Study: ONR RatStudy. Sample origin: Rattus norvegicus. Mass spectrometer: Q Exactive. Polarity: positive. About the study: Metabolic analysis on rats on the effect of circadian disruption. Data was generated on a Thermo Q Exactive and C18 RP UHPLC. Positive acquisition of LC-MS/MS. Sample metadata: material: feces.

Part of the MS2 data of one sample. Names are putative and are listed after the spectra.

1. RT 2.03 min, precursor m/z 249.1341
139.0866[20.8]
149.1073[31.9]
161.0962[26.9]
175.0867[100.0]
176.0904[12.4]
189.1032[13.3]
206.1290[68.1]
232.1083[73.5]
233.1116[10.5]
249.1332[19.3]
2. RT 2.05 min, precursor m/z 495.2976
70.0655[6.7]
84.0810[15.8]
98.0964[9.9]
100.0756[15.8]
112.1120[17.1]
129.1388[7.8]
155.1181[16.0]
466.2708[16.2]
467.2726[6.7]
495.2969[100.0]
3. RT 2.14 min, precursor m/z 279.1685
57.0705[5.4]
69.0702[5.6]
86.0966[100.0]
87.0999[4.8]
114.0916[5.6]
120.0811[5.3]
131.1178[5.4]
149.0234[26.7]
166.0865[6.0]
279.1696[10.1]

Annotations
1 (249.1341): Ion C12H17N4O2+; neutral C12H16N4O2, RDBE 7; structure open.
2 (495.2976): Ion C28H39N4O4+, likely [M+H]+ of C28H38N4O4; structure open. Confidence 0.93.
Structure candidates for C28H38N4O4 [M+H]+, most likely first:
17% O=C1CC2NCCCNCCCCN(CCCN1)C(=O)CCc1ccc(O)c(c1)Oc1ccc2cc1 (in silico)
3% O=C1CC2NCCCNCCCCN(CCCN1)C(=O)C(Cc1ccc(O)cc1)c1cc2ccc1O (in silico)
80% not listed
3 (279.1685): Ion C15H23N2O3+, likely [M+H]+ of C15H22N2O3; structure open. Class: Carboxylic acids and derivatives. Confidence 0.97.
Structure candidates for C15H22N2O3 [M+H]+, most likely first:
17% H-Ile-Phe, CCC(C)C(N)C(=O)NC(Cc1ccccc1)C(=O)O
6% H-Leu-Phe-OH, CC(C)CC(N)C(=O)NC(Cc1ccccc1)C(=O)O
77% not listed
